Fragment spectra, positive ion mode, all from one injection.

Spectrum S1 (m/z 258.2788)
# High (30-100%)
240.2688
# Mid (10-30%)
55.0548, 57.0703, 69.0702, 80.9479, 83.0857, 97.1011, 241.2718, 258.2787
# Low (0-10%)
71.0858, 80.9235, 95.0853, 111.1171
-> Likely formula C16H35NO ([M+H]+, ion C16H36NO+). Estimated probability 0.98. Elutes at 211 s.
Assigned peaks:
55.0548 = C4H7+
57.0703 = C4H9+
69.0702 = C5H9+
71.0858 = C5H11+
83.0857 = C6H11+
97.1011 = C7H13+
240.2688 = C16H34N+
258.2787 = precursor
Ranked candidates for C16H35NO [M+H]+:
1-aminohexadecan-2-ol, CCCCCCCCCCCCCCC(O)CN 0.22
CCCCCCCCCCCCC(O)CCCN (in silico) 0.03
none of these 0.75

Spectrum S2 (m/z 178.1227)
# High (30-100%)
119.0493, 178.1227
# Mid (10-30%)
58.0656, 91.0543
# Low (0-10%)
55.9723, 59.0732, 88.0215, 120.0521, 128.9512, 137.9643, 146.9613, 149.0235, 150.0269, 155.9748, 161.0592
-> Composition C11H16NO+; not identified further. Estimated probability 1.00. Elutes at 213 s.
Assigned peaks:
58.0656 = C3H8N+
91.0543 = C7H7+
119.0493 = C8H7O+
178.1227 = precursor
Ranked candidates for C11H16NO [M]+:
(3-formylphenyl)methyl-trimethylazanium, C[N+](C)(C)Cc1cccc(C=O)c1 0.34
(2-formylphenyl)methyl-trimethylazanium, C[N+](C)(C)Cc1ccccc1C=O 0.27
trimethyl(phenacyl)azanium, C[N+](C)(C)CC(=O)c1ccccc1 0.16
(4-formylphenyl)methyl-trimethylazanium, C[N+](C)(C)Cc1ccc(C=O)cc1 0.04
none of these 0.19

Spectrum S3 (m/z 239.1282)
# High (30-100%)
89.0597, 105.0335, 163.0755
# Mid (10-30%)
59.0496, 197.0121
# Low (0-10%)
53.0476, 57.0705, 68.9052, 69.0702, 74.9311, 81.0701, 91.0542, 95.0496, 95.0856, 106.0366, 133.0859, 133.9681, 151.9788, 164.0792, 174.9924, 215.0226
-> Likely formula C13H18O4 ([M+H]+, ion C13H19O4+). Estimated probability 0.95. Elutes at 221 s.
Assigned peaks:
57.0705 = C4H9+
59.0496 = C3H7O+
89.0597 = C4H9O2+
91.0542 = C7H7+
95.0856 = C7H11+
105.0335 = C7H5O+
133.0859 = C6H13O3+
163.0755 = C10H11O2+
Ranked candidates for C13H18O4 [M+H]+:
2-[2-(2-methoxyethoxy)ethoxy]-1-phenylethanone, COCCOCCOCC(=O)c1ccccc1 0.14
1-(2-hydroxypropoxy)propan-2-yl benzoate, CC(O)COCC(C)OC(=O)c1ccccc1 0.09
none of these 0.77

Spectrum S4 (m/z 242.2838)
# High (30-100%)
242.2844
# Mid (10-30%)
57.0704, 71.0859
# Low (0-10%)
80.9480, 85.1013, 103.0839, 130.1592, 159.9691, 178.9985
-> Composition C16H36N+; not identified further. Estimated probability 1.00. Elutes at 222 s.
Assigned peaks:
57.0704 = C4H9+
71.0859 = C5H11+
85.1013 = C6H13+
130.1592 = C8H20N+
242.2844 = precursor

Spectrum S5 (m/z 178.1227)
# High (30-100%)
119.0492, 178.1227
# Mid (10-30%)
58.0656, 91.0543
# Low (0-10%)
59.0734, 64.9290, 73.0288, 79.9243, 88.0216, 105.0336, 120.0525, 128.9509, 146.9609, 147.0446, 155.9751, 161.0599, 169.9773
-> Composition C11H16NO+; not identified further. Class: Benzene and substituted derivatives. Estimated probability 1.00. Elutes at 226 s.
Assigned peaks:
58.0656 = C3H8N+
91.0543 = C7H7+
119.0492 = C8H7O+
178.1227 = precursor
Ranked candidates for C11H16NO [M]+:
(3-formylphenyl)methyl-trimethylazanium, C[N+](C)(C)Cc1cccc(C=O)c1 0.34
(2-formylphenyl)methyl-trimethylazanium, C[N+](C)(C)Cc1ccccc1C=O 0.27
trimethyl(phenacyl)azanium, C[N+](C)(C)CC(=O)c1ccccc1 0.16
(4-formylphenyl)methyl-trimethylazanium, C[N+](C)(C)Cc1ccc(C=O)cc1 0.04
none of these 0.19

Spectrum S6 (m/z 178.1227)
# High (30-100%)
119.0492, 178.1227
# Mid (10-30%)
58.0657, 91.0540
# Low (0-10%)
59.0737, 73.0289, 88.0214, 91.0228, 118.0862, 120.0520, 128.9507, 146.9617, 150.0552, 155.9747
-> Composition C11H16NO+; not identified further. Estimated probability 1.00. Elutes at 239 s.
Assigned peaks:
58.0657 = C3H8N+
91.0540 = C7H7+
119.0492 = C8H7O+
178.1227 = precursor
Ranked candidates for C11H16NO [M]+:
(3-formylphenyl)methyl-trimethylazanium, C[N+](C)(C)Cc1cccc(C=O)c1 0.34
(2-formylphenyl)methyl-trimethylazanium, C[N+](C)(C)Cc1ccccc1C=O 0.27
trimethyl(phenacyl)azanium, C[N+](C)(C)CC(=O)c1ccccc1 0.16
(4-formylphenyl)methyl-trimethylazanium, C[N+](C)(C)Cc1ccc(C=O)cc1 0.04
none of these 0.19

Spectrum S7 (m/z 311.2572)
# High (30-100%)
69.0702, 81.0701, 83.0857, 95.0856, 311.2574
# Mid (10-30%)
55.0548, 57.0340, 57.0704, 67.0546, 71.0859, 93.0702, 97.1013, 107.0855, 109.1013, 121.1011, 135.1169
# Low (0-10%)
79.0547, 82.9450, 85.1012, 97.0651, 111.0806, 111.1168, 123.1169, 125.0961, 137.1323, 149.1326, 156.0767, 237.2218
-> Composition C19H35O3+; not identified further. Class: Glycerolipids. May be an in-source fragment. Estimated probability 1.00. Elutes at 243 s.
Assigned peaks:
55.0548 = C4H7+
57.0340 = C3H5O+
57.0704 = C4H9+
67.0546 = C5H7+
69.0702 = C5H9+
71.0859 = C5H11+
79.0547 = C6H7+
81.0701 = C6H9+
83.0857 = C6H11+
85.1012 = C6H13+
93.0702 = C7H9+
95.0856 = C7H11+
97.0651 = C6H9O+
97.1013 = C7H13+
107.0855 = C8H11+
109.1013 = C8H13+
111.0806 = C7H11O+
111.1168 = C8H15+
121.1011 = C9H13+
123.1169 = C9H15+
125.0961 = C8H13O+
135.1169 = C10H15+
137.1323 = C10H17+
149.1326 = C11H17+
237.2218 = C16H29O+
311.2574 = precursor

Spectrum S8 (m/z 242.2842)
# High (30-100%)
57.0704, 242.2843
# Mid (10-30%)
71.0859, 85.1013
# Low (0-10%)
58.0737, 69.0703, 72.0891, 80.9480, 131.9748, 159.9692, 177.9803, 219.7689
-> Composition C16H36N+; not identified further. Estimated probability 1.00. Elutes at 244 s.
Assigned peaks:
57.0704 = C4H9+
71.0859 = C5H11+
85.1013 = C6H13+
242.2843 = precursor

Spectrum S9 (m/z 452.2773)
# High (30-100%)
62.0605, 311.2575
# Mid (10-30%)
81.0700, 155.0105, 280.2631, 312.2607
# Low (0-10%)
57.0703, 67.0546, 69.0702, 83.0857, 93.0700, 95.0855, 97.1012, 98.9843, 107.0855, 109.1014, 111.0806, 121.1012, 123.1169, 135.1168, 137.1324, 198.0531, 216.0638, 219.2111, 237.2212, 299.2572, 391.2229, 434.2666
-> [M+H]+ of LPE 16:1, C21H42NO7P (rule-based lipid annotation). Elutes at 245 s.
Assigned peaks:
62.0605 = C2H8NO+
67.0546 = C5H7+
69.0702 = C5H9+
81.0700 = C6H9+
83.0857 = C6H11+
95.0855 = C7H11+
97.1012 = C7H13+
109.1014 = C8H13+
111.0806 = C7H11O+
121.1012 = C9H13+
123.1169 = C9H15+
135.1168 = C10H15+
155.0105 = C3H8O5P+
219.2111 = C16H27+
237.2212 = C16H29O+
280.2631 = C18H34NO+
311.2575 = C19H35O3+

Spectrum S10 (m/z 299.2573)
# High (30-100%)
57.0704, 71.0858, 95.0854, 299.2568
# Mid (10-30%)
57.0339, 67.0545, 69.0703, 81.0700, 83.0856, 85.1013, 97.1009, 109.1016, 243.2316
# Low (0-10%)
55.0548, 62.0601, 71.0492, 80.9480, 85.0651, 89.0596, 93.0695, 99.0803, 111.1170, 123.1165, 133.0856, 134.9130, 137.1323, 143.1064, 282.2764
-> Composition C18H35O3+; not identified further. Estimated probability 1.00. Elutes at 246 s.
Assigned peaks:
55.0548 = C4H7+
57.0339 = C3H5O+
57.0704 = C4H9+
67.0545 = C5H7+
69.0703 = C5H9+
71.0492 = C4H7O+
71.0858 = C5H11+
81.0700 = C6H9+
83.0856 = C6H11+
85.0651 = C5H9O+
85.1013 = C6H13+
93.0695 = C7H9+
95.0854 = C7H11+
97.1009 = C7H13+
99.0803 = C6H11O+
109.1016 = C8H13+
111.1170 = C8H15+
123.1165 = C9H15+
137.1323 = C10H17+
143.1064 = C8H15O2+
243.2316 = C15H31O2+
299.2568 = precursor

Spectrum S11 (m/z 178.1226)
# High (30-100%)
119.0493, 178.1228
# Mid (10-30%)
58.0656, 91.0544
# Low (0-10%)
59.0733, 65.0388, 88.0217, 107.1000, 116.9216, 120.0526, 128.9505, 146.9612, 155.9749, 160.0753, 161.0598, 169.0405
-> Composition C11H16NO+; not identified further. Estimated probability 1.00. Elutes at 249 s.
Assigned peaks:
58.0656 = C3H8N+
91.0544 = C7H7+
119.0493 = C8H7O+
178.1228 = precursor
Ranked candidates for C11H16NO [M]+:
(3-formylphenyl)methyl-trimethylazanium, C[N+](C)(C)Cc1cccc(C=O)c1 0.34
(2-formylphenyl)methyl-trimethylazanium, C[N+](C)(C)Cc1ccccc1C=O 0.27
trimethyl(phenacyl)azanium, C[N+](C)(C)CC(=O)c1ccccc1 0.16
(4-formylphenyl)methyl-trimethylazanium, C[N+](C)(C)Cc1ccc(C=O)cc1 0.04
none of these 0.19

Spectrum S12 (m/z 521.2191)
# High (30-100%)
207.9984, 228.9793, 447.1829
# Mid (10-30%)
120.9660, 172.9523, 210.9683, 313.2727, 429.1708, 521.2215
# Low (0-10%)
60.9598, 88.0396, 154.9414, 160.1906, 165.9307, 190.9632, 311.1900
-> Unknown. Elutes at 250 s.

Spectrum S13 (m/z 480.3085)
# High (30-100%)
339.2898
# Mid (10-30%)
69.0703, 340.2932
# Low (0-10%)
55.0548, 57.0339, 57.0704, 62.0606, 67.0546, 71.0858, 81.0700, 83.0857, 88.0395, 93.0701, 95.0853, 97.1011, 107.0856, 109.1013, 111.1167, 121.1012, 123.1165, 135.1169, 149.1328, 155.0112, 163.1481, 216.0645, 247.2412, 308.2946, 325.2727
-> Level 3: LPE 18:1 | C23H46NO7P | [M+H]+. Elutes at 254 s.
Assigned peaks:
57.0704 = C4H9+
67.0546 = C5H7+
69.0703 = C5H9+
81.0700 = C6H9+
83.0857 = C6H11+
95.0853 = C7H11+
97.1011 = C7H13+
109.1013 = C8H13+
121.1012 = C9H13+
135.1169 = C10H15+
149.1328 = C11H17+
155.0112 = C3H8O5P+
339.2898 = C21H39O3+

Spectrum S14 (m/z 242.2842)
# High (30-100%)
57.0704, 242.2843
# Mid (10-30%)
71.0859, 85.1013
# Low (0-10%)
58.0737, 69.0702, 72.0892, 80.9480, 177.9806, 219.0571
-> Composition C16H36N+; not identified further. Estimated probability 1.00. Elutes at 255 s.
Assigned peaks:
57.0704 = C4H9+
71.0859 = C5H11+
85.1013 = C6H13+
242.2843 = precursor

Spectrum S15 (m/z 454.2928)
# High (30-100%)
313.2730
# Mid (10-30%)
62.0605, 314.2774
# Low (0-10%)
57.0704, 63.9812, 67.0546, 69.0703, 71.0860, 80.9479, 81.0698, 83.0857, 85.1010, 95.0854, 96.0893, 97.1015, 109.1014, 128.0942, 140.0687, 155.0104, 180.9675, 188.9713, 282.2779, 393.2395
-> Lipid: LPE 16:0 (C21H44NO7P, [M+H]+). Elutes at 258 s.
Assigned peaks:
57.0704 = C4H9+
62.0605 = C2H8NO+
71.0860 = C5H11+
85.1010 = C6H13+
95.0854 = C7H11+
155.0104 = C3H8O5P+
313.2730 = C19H37O3+

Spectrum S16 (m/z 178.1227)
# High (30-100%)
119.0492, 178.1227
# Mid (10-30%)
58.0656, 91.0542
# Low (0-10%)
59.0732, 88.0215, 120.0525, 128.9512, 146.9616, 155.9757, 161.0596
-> Composition C11H16NO+; not identified further. Estimated probability 1.00. Elutes at 260 s.
Assigned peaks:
58.0656 = C3H8N+
91.0542 = C7H7+
119.0492 = C8H7O+
178.1227 = precursor
Ranked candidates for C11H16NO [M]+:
(3-formylphenyl)methyl-trimethylazanium, C[N+](C)(C)Cc1cccc(C=O)c1 0.34
(2-formylphenyl)methyl-trimethylazanium, C[N+](C)(C)Cc1ccccc1C=O 0.27
trimethyl(phenacyl)azanium, C[N+](C)(C)CC(=O)c1ccccc1 0.16
(4-formylphenyl)methyl-trimethylazanium, C[N+](C)(C)Cc1ccc(C=O)cc1 0.04
none of these 0.19

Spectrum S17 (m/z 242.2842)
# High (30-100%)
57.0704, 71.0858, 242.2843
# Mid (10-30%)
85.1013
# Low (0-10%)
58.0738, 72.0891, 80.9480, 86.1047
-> Composition C16H36N+; not identified further. Estimated probability 1.00. Elutes at 266 s.
Assigned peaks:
57.0704 = C4H9+
71.0858 = C5H11+
85.1013 = C6H13+
242.2843 = precursor

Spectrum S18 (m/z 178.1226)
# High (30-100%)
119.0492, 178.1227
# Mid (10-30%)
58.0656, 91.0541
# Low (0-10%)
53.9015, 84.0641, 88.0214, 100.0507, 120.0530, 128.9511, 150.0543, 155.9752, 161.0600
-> Composition C11H16NO+; not identified further. Estimated probability 1.00. Elutes at 271 s.
Assigned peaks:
58.0656 = C3H8N+
91.0541 = C7H7+
119.0492 = C8H7O+
178.1227 = precursor
Ranked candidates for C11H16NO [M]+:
(3-formylphenyl)methyl-trimethylazanium, C[N+](C)(C)Cc1cccc(C=O)c1 0.34
(2-formylphenyl)methyl-trimethylazanium, C[N+](C)(C)Cc1ccccc1C=O 0.27
trimethyl(phenacyl)azanium, C[N+](C)(C)CC(=O)c1ccccc1 0.16
(4-formylphenyl)methyl-trimethylazanium, C[N+](C)(C)Cc1ccc(C=O)cc1 0.04
none of these 0.19

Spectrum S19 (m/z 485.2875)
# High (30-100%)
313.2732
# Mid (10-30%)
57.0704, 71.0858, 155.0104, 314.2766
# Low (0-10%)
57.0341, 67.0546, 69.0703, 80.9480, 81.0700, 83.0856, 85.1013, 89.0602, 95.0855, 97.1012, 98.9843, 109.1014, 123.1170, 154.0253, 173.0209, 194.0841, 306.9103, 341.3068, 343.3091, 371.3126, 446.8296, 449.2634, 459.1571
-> Tentative: LPG 16:0 (C22H45O9P, [M+H]+). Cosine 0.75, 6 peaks. Elutes at 276 s.
Assigned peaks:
109.1014 = C8H13+
155.0104 = C3H8O5P+
173.0209 = C3H10O6P+
313.2732 = C19H37O3+

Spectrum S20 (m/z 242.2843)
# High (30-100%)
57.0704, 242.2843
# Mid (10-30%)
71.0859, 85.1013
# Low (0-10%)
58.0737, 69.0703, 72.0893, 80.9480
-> Composition C16H36N+; not identified further. Estimated probability 1.00. Elutes at 277 s.
Assigned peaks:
57.0704 = C4H9+
71.0859 = C5H11+
85.1013 = C6H13+
242.2843 = precursor

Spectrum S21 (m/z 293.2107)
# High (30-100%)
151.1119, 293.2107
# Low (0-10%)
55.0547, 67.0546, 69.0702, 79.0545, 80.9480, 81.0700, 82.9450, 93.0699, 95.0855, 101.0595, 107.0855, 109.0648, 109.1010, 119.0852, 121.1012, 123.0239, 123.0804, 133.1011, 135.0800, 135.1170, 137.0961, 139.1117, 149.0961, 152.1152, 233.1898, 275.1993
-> Composition C18H29O3+; not identified further. Estimated probability 1.00. Elutes at 278 s.
Assigned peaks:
55.0547 = C4H7+
69.0702 = C5H9+
81.0700 = C6H9+
93.0699 = C7H9+
95.0855 = C7H11+
101.0595 = C5H9O2+
107.0855 = C8H11+
109.0648 = C7H9O+
109.1010 = C8H13+
119.0852 = C9H11+
121.1012 = C9H13+
133.1011 = C10H13+
135.0800 = C9H11O+
135.1170 = C10H15+
137.0961 = C9H13O+
139.1117 = C9H15O+
149.0961 = C10H13O+
151.1119 = C10H15O+
233.1898 = C16H25O+
293.2107 = precursor

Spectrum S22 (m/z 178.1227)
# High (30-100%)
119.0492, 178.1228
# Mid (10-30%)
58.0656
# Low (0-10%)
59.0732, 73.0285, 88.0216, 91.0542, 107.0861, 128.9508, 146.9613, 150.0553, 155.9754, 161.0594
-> Composition C11H16NO+; not identified further. Class: Benzene and substituted derivatives. Estimated probability 1.00. Elutes at 282 s.
Assigned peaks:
58.0656 = C3H8N+
91.0542 = C7H7+
119.0492 = C8H7O+
178.1228 = precursor
Ranked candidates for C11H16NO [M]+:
(3-formylphenyl)methyl-trimethylazanium, C[N+](C)(C)Cc1cccc(C=O)c1 0.34
(2-formylphenyl)methyl-trimethylazanium, C[N+](C)(C)Cc1ccccc1C=O 0.27
trimethyl(phenacyl)azanium, C[N+](C)(C)CC(=O)c1ccccc1 0.16
(4-formylphenyl)methyl-trimethylazanium, C[N+](C)(C)Cc1ccc(C=O)cc1 0.04
none of these 0.19

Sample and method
Organism or sample type: Leptospira
Acquired on: Q Exactive
Preparation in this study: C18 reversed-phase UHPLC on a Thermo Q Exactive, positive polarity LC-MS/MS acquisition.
Study design: Leptospira was grown in two media (EMJH and a second medium, MM) and sampled after different cultivation times to determine how long cultivation is needed to detect enough molecules by mass spectrometry. Runs include a solvent blank, a standard mix and resuspension samples.
Sample metadata: method: C18 RP-UHPLC Q Exactive positive mode; medium: EMJH medium
